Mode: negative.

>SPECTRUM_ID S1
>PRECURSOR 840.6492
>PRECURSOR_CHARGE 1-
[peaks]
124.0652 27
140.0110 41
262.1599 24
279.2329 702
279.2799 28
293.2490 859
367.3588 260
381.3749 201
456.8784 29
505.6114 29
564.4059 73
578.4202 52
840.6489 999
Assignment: [M-H]- of PE 43:2, C48H92NO8P (rule-based lipid annotation). RT = 24.2 min Collision energy 21.5.
Fragment ions: 140.0110 C2H7NO4P- | 279.2329 C18H31O2- | 293.2490 C19H33O2- | 367.3588 C24H47O2- | 578.4202 C30H61NO7P- | 840.6489 C48H91NO8P- precursor

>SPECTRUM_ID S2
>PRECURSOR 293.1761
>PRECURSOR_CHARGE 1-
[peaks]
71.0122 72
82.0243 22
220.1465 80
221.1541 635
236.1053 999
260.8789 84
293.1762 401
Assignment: The ion is C17H25O4-. RT = 24.2 min Collision energy 21.5.
Fragment ions: 221.1541 C14H21O2- (C3H4O2 lost) | 236.1053 C13H16O4-• | 293.1762 C17H25O4- precursor

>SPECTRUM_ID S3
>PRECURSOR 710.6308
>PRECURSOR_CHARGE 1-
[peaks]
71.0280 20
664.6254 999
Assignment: The ion is C43H84NO6-. RT = 24.2 min Collision energy 21.5.
Fragment ions: 664.6254 C42H82NO4- (CH2O2 lost)

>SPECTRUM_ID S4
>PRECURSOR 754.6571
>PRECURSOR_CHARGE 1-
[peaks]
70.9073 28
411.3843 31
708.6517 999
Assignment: The ion is C45H88NO7-. Class: Sphingolipids. RT = 24.0 min Collision energy 21.5.
Fragment ions: 708.6517 C44H86NO5- (CH2O2 lost)

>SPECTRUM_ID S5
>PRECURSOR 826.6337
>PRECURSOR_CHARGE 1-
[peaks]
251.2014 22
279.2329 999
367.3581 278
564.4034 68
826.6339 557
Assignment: phosphatidylethanolamine; PE 18:2_24:0; C47H90NO8P; [M-H]-. RT = 24.0 min Collision energy 21.5.
Fragment ions: 279.2329 C18H31O2- | 367.3581 C24H47O2- | 564.4034 C29H59NO7P- | 826.6339 C47H89NO8P- precursor

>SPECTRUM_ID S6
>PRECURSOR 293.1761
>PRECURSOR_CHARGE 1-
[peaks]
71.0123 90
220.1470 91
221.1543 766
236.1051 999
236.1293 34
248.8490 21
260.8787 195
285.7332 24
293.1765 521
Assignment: Ion C17H25O4-, likely [M-H]- of C17H26O4; structure open. RT = 24.4 min Collision energy 21.5.
Fragment ions: 221.1543 C14H21O2- (C3H4O2 lost) | 236.1051 C13H16O4-• | 293.1765 C17H25O4- precursor
Possible structures for C17H26O4 [M-H]- (probability): CC(C)(C)C1=CC(O)(CCC(=O)O)C=C(C(C)(C)C)C1=O (0.37) | CCOC(=O)C1=CC(O)(C(C)(C)C)C(=O)C(C(C)(C)C)=C1 (0.04) | (3,5-ditert-butyl-4-hydroxyphenyl) 3-hydroxypropanoate, CC(C)(C)c1cc(OC(=O)CCO)cc(C(C)(C)C)c1O (0.04) | something else (0.55)

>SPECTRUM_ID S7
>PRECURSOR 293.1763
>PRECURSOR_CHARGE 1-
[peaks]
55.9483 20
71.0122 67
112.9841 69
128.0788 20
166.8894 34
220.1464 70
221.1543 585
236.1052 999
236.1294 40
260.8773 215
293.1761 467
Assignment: Ion C17H25O4-, likely [M-H]- of C17H26O4; structure open. RT = 24.0 min Collision energy 21.5.
Fragment ions: 221.1543 C14H21O2- (C3H4O2 lost) | 236.1052 C13H16O4-• | 293.1761 C17H25O4- precursor
Possible structures for C17H26O4 [M-H]- (probability): CC(C)(C)C1=CC(O)(CCC(=O)O)C=C(C(C)(C)C)C1=O (0.37) | CCOC(=O)C1=CC(O)(C(C)(C)C)C(=O)C(C(C)(C)C)=C1 (0.04) | (3,5-ditert-butyl-4-hydroxyphenyl) 3-hydroxypropanoate, CC(C)(C)c1cc(OC(=O)CCO)cc(C(C)(C)C)c1O (0.04) | something else (0.55)

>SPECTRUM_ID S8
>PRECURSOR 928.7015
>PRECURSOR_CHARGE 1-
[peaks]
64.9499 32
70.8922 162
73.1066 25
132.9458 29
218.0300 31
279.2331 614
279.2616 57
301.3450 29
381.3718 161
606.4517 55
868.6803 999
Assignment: phosphatidylcholine; PC 18:2_25:0; C51H98NO8P; [M+HCOO]-. RT = 24.2 min Collision energy 21.5.
Fragment ions: 279.2331 C18H31O2- | 606.4517 C32H65NO7P- | 868.6803 C50H95NO8P- (C2H4O2 lost)

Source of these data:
Species: Solanum lycopersicum
Acquired on: Thermo Q Exactive Plus Orbitrap
Preparation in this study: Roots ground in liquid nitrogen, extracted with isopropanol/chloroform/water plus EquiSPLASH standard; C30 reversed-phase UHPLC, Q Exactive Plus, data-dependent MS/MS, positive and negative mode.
Method: C30 reversed phase, negative mode
Strain: Moneymaker
Extract: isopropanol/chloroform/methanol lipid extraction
Treatment: control (no waterlogging)
Material: roots
Study: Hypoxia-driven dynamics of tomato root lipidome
